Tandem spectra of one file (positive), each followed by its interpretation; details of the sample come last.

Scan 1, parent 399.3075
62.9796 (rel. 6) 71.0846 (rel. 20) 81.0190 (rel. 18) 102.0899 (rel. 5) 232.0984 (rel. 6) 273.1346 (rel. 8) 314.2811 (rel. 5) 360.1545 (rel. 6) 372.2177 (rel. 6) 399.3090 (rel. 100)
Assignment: Unknown. Elutes at 1104 s.

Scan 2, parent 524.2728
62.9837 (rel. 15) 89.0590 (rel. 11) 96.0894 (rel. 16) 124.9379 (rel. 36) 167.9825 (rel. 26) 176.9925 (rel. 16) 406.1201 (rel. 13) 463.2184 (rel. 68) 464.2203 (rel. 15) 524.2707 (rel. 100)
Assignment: Not annotated. Elutes at 1023 s.

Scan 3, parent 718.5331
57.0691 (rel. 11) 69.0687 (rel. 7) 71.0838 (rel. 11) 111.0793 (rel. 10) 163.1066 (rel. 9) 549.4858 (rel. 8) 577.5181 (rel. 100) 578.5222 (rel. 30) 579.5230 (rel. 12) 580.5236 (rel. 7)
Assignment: Not annotated. Elutes at 1116 s.

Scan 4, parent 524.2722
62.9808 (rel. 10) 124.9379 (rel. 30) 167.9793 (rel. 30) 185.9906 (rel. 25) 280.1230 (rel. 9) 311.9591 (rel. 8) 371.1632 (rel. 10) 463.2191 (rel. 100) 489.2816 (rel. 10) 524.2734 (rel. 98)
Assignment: No confident match or formula. Elutes at 1025 s.

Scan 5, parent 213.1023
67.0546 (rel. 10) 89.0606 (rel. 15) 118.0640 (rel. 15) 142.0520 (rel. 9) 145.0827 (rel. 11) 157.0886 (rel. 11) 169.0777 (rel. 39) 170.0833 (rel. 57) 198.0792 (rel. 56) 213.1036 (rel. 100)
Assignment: Ion C13H13N2O+, likely [M+H]+ of C13H12N2O; structure open. Confidence 0.90. Elutes at 1116 s.
Candidates for C13H12N2O [M+H]+, with the chance of each: Harmine, COc1ccc2c(c1)[nH]c1c(C)nccc12 (0.39); 6-Methoxyharman, COc1ccc2[nH]c3c(C)nccc3c2c1 (0.11); other (0.50)
Peaks: m/z 67.0546 C5H7+; m/z 142.0520 C9H6N2+•; m/z 157.0886 C11H11N+•; m/z 170.0833 C11H10N2+•; m/z 198.0792 C12H10N2O+•; m/z 213.1036 C13H13N2O+ precursor

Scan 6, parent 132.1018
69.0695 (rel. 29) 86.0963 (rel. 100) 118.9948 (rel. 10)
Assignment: Ion C6H14NO2+, likely [M+H]+ of C6H13NO2; structure open. Class: Carboxylic acids and derivatives. Confidence 0.98. Elutes at 1037 s.
Candidates for C6H13NO2 [M+H]+, with the chance of each: Isoleucine, CCC(C)C(N)C(=O)O (0.30); Leucine, CC(C)CC(N)C(=O)O (0.13); Norleucine, CCCCC(N)C(=O)O (0.04); other (0.53)
Peaks: m/z 69.0695 C5H9+; m/z 86.0963 C5H12N+

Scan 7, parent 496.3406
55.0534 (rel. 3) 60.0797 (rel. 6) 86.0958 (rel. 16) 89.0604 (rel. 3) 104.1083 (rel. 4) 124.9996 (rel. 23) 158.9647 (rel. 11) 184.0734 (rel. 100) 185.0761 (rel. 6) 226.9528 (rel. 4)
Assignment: Lipid: LPC 16:0 (C24H50NO7P, [M+H]+). The spectrum gives chain length, not branching or attachment site. Elutes at 1102 s.
Peaks: m/z 86.0958 C5H12N+; m/z 124.9996 C2H6O4P+; m/z 184.0734 C5H15NO4P+

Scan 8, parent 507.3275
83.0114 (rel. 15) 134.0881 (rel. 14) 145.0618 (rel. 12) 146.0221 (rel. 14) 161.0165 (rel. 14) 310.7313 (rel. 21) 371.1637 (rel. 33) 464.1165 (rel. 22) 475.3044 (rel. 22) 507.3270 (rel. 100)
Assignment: Unknown. Elutes at 1051 s.

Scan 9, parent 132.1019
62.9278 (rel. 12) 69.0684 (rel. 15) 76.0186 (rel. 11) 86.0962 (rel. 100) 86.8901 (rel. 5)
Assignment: Ion C6H14NO2+, likely [M+H]+ of C6H13NO2; structure open. Class: Carboxylic acids and derivatives. Confidence 0.98. Elutes at 1125 s.
Candidates for C6H13NO2 [M+H]+, with the chance of each: Isoleucine, CCC(C)C(N)C(=O)O (0.30); Leucine, CC(C)CC(N)C(=O)O (0.11); Norleucine, CCCCC(N)C(=O)O (0.07); other (0.52)
Peaks: m/z 86.0962 C5H12N+

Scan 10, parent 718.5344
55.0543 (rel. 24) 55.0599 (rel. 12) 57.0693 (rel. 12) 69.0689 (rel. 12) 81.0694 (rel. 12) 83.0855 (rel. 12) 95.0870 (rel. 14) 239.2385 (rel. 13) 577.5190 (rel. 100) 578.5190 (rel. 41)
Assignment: Lipid: PE 34:1 (C39H76NO8P, [M+H]+). Elutes at 1117 s.
Peaks: m/z 55.0543 C4H7+; m/z 57.0693 C4H9+; m/z 81.0694 C6H9+; m/z 83.0855 C6H11+; m/z 577.5190 C37H69O4+

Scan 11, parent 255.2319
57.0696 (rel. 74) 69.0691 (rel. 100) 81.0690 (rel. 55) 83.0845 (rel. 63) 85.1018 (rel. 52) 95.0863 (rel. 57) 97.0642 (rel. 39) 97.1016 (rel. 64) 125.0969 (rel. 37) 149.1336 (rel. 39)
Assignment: The ion is C16H31O2+. Class: Fatty Acyls. Confidence 1.00. Elutes at 1128 s.
Peaks: m/z 57.0696 C4H9+; m/z 69.0691 C5H9+; m/z 81.0690 C6H9+; m/z 85.1018 C6H13+; m/z 95.0863 C7H11+; m/z 97.0642 C6H9O+; m/z 97.1016 C7H13+; m/z 125.0969 C8H13O+

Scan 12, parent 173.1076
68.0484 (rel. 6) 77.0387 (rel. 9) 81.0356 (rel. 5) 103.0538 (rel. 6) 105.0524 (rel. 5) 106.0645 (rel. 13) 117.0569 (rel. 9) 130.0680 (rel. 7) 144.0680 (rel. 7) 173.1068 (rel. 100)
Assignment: The ion is C11H13N2+. Confidence 0.98. Elutes at 1045 s.
Peaks: m/z 77.0387 C6H5+; m/z 103.0538 C8H7+; m/z 106.0645 C7H8N+; m/z 117.0569 C8H7N+•; m/z 144.0680 C9H8N2+•; m/z 173.1068 C11H13N2+ precursor

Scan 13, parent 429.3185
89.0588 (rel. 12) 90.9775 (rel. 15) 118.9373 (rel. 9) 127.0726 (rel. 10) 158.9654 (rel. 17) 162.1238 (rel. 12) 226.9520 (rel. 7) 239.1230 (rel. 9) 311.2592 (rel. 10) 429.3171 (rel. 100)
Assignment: Unknown. Elutes at 1061 s.

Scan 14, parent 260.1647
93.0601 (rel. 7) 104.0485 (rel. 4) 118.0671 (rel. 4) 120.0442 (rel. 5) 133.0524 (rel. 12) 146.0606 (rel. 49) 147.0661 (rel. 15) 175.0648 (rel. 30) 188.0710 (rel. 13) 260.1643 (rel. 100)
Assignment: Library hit: 2-heptyl-3-hydroxy-4(1H)-Quinolone; C16H21NO2; [M+H]+; CCCCCCCc1[nH]c2ccccc2c(=O)c1O. Elutes at 1109 s.
Peaks: m/z 133.0524 C8H7NO+•; m/z 146.0606 C9H8NO+; m/z 188.0710 C11H10NO2+; m/z 260.1643 C16H22NO2+ precursor

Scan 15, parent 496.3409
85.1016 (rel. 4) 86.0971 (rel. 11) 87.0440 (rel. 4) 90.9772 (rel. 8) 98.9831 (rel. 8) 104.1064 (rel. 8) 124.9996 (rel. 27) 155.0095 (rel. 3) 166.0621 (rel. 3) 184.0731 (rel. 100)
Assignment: LPC 16:0, C24H50NO7P, [M+H]+; lysophosphatidylcholine by its class-specific fragments. Branching and the place of the chain on the backbone are not determined. Elutes at 1100 s.
Peaks: m/z 86.0971 C5H12N+; m/z 87.0440 C4H7O2+; m/z 104.1064 C5H14NO+; m/z 124.9996 C2H6O4P+; m/z 184.0731 C5H15NO4P+

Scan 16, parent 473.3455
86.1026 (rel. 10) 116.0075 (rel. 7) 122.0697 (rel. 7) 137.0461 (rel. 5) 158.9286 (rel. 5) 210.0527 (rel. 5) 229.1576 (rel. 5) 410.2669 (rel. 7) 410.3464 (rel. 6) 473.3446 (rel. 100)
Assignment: No annotation. Elutes at 1058 s.

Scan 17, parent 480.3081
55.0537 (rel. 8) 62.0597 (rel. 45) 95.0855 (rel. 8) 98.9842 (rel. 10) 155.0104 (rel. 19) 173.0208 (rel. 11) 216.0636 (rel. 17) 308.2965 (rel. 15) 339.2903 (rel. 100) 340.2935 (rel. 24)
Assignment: [M+H]+ of LPE 18:1, C23H46NO7P (rule-based lipid annotation). Elutes at 1023 s.
Peaks: m/z 55.0537 C4H7+; m/z 62.0597 C2H8NO+; m/z 95.0855 C7H11+; m/z 98.9842 H4O4P+; m/z 155.0104 C3H8O5P+; m/z 173.0208 C3H10O6P+; m/z 216.0636 C5H15NO6P+; m/z 339.2903 C21H39O3+

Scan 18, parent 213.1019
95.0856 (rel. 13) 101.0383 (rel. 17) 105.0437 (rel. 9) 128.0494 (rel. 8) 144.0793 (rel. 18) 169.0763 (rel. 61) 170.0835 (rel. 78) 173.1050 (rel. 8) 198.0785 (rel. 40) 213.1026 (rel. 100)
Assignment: [M+H]+ of Harmine (C13H12N2O); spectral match. COc1ccc2c(c1)[nH]c1c(C)nccc12. Elutes at 1107 s.
Peaks: m/z 128.0494 C9H6N+; m/z 169.0763 C11H9N2+; m/z 170.0835 C11H10N2+•; m/z 198.0785 C12H10N2O+•; m/z 213.1026 C13H13N2O+ precursor

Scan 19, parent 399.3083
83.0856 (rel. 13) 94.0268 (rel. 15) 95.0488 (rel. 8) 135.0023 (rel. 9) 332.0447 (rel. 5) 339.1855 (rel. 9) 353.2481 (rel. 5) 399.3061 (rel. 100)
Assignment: No annotation. Elutes at 1067 s.

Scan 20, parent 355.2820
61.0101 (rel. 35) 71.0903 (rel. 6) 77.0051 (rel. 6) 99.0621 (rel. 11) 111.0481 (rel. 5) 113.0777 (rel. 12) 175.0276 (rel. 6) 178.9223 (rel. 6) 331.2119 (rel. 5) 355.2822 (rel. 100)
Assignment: No annotation. Elutes at 1112 s.

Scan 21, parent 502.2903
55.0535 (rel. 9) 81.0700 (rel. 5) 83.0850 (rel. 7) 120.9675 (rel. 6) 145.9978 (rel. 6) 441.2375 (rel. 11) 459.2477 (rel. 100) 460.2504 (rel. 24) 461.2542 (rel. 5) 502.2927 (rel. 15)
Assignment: Ion C23H46NNaO7P+, likely [M+Na]+ of C23H46NO7P; structure open. Confidence 0.98. Elutes at 1024 s.
Peaks: m/z 55.0535 C4H7+; m/z 81.0700 C6H9+; m/z 83.0850 C6H11+; m/z 145.9978 C2H6NNaO3P+; m/z 441.2375 C21H39NaO6P+; m/z 459.2477 C21H41NaO7P+; m/z 502.2927 C23H46NNaO7P+ precursor

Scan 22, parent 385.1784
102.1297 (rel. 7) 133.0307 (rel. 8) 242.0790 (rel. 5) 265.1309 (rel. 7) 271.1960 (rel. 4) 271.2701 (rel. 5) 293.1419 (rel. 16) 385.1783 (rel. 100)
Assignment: Unassigned. Elutes at 1085 s.

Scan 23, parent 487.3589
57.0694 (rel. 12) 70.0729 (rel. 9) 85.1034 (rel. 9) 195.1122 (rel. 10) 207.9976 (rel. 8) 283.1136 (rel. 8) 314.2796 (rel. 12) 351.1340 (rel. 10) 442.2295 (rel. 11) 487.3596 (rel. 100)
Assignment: No annotation. Elutes at 1078 s.

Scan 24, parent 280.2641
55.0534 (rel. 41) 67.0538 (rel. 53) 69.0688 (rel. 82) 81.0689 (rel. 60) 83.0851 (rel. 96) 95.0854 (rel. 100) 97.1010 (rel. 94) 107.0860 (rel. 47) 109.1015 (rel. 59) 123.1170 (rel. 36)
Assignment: The ion is C18H34NO+. Confidence 1.00. Elutes at 1107 s.
Peaks: m/z 55.0534 C4H7+; m/z 67.0538 C5H7+; m/z 83.0851 C6H11+; m/z 95.0854 C7H11+; m/z 97.1010 C7H13+; m/z 107.0860 C8H11+; m/z 109.1015 C8H13+; m/z 123.1170 C9H15+

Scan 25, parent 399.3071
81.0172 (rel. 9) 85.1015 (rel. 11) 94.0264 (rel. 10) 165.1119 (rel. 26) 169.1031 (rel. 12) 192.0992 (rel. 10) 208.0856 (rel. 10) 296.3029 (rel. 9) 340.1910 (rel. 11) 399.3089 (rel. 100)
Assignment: Not annotated. Elutes at 1093 s.

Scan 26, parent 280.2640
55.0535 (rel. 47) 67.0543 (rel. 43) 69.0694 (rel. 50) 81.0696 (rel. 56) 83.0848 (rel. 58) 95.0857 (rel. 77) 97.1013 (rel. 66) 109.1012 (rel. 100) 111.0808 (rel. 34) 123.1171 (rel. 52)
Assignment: The ion is C18H34NO+. Confidence 1.00. Elutes at 1108 s.
Peaks: m/z 55.0535 C4H7+; m/z 67.0543 C5H7+; m/z 69.0694 C5H9+; m/z 81.0696 C6H9+; m/z 83.0848 C6H11+; m/z 95.0857 C7H11+; m/z 97.1013 C7H13+; m/z 109.1012 C8H13+; m/z 111.0808 C7H11O+; m/z 123.1171 C9H15+

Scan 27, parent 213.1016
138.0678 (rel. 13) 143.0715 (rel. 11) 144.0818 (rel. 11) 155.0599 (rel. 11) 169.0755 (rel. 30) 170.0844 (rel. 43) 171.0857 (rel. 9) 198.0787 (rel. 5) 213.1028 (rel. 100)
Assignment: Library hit: Harmine; C13H12N2O; [M+H]+; c1cnc(C)c2[nH]c3cc(OC)ccc3c12. Elutes at 1074 s.
Peaks: m/z 144.0818 C10H10N+; m/z 155.0599 C10H7N2+; m/z 169.0755 C11H9N2+; m/z 170.0844 C11H10N2+•; m/z 198.0787 C12H10N2O+•; m/z 213.1028 C13H13N2O+ precursor

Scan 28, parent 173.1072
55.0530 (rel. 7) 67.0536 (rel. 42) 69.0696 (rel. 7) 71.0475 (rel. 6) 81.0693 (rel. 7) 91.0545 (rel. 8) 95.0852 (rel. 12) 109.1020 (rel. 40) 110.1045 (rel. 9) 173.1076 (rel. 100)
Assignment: The ion is C11H13N2+. Confidence 0.94. Elutes at 1073 s.
Peaks: m/z 67.0536 C5H7+; m/z 69.0696 C5H9+; m/z 81.0693 C6H9+; m/z 91.0545 C7H7+; m/z 95.0852 C7H11+; m/z 173.1076 C11H13N2+ precursor

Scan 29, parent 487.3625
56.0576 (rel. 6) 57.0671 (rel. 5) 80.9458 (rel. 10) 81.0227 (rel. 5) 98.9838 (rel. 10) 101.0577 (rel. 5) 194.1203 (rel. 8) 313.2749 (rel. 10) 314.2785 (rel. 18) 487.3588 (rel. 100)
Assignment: Unassigned. Elutes at 1118 s.

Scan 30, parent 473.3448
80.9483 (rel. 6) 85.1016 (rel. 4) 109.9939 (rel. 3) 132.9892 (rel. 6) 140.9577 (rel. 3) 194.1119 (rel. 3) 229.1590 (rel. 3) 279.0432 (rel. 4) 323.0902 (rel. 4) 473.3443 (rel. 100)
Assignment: Unknown. Elutes at 1063 s.

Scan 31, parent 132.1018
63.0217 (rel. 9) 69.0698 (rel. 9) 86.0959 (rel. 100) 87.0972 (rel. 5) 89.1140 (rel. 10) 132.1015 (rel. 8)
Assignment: Ion C6H14NO2+, likely [M+H]+ of C6H13NO2; structure open. Confidence 0.91. Elutes at 1043 s.
Candidates for C6H13NO2 [M+H]+, with the chance of each: Leucine, CC(C)CC(N)C(=O)O (0.30); Isoleucine, CCC(C)C(N)C(=O)O (0.09); Norleucine, CCCCC(N)C(=O)O (0.05); other (0.56)
Peaks: m/z 69.0698 C5H9+; m/z 86.0959 C5H12N+; m/z 132.1015 C6H14NO2+ precursor

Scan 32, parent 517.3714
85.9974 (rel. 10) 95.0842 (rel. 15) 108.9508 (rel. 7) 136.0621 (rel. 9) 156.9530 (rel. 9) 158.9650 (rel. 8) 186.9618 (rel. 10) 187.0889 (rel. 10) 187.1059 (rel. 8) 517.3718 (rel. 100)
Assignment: Unassigned. Elutes at 1080 s.

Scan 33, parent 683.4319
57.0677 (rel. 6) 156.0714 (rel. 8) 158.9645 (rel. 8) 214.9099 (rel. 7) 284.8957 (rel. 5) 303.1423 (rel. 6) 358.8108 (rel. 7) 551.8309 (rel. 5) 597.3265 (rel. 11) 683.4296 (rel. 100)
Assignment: No confident match or formula. Elutes at 1038 s.

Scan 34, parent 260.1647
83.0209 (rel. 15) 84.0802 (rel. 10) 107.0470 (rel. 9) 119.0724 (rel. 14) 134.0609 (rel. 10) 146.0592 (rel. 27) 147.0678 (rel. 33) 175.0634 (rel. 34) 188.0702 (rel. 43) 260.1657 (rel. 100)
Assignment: [M+H]+ of C16H21NO2. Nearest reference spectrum 2-heptyl-3-hydroxy-4(1H)-Quinolone, c1cccc2c(=O)c(O)c(CCCCCCC)[nH]c12; the fit is partial, so an isomer is as likely. Elutes at 1067 s.
Peaks: m/z 119.0724 C8H9N+•; m/z 146.0592 C9H8NO+; m/z 147.0678 C9H9NO+•; m/z 175.0634 C10H9NO2+•; m/z 188.0702 C11H10NO2+; m/z 260.1657 C16H22NO2+ precursor

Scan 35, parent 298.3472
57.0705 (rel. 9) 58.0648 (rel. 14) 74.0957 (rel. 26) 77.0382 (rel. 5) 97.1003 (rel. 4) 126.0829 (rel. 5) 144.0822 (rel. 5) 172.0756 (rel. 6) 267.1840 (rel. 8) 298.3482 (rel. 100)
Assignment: The ion is C20H44N+. Confidence 1.00. Elutes at 1030 s.
Peaks: m/z 57.0705 C4H9+; m/z 58.0648 C3H8N+; m/z 74.0957 C4H12N+; m/z 97.1003 C7H13+; m/z 298.3482 C20H44N+ precursor

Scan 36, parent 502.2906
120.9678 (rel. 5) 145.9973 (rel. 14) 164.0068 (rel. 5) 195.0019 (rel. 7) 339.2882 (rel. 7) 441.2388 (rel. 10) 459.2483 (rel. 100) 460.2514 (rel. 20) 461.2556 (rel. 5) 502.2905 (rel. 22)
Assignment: C23H46NO7P, seen as [M+Na]+: LPE 18:1. The chain is known only by its carbons and double bonds. Elutes at 1025 s.
Peaks: m/z 120.9678 C2H2O4P+; m/z 145.9973 C2H6NNaO3P+; m/z 441.2388 C21H39NaO6P+; m/z 459.2483 C21H41NaO7P+; m/z 502.2905 C23H46NNaO7P+ precursor

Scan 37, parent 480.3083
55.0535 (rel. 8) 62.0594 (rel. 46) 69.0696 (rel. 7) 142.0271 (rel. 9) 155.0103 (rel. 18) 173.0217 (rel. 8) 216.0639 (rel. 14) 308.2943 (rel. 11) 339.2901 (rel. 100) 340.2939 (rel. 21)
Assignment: lysophosphatidylethanolamine; LPE 18:1; C23H46NO7P; [M+H]+. Double-bond position and branching are not determined. Elutes at 1024 s.
Peaks: m/z 55.0535 C4H7+; m/z 62.0594 C2H8NO+; m/z 69.0696 C5H9+; m/z 142.0271 C2H9NO4P+; m/z 155.0103 C3H8O5P+; m/z 173.0217 C3H10O6P+; m/z 216.0639 C5H15NO6P+; m/z 308.2943 C20H38NO+; m/z 339.2901 C21H39O3+

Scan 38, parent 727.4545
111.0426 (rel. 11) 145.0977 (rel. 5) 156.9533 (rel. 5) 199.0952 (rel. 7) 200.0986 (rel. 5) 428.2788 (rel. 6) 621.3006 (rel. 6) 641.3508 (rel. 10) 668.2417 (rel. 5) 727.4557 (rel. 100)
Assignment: No annotation. Elutes at 1036 s.

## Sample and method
Sample origin: Pseudomonas aeruginosa
MS platform: timsTOF Pro
Material: bacterial cell pellet
Time: grown to OD600 about 2
Extract: methanol
Strain: isolate ZG8510487
Medium: LB medium
Method: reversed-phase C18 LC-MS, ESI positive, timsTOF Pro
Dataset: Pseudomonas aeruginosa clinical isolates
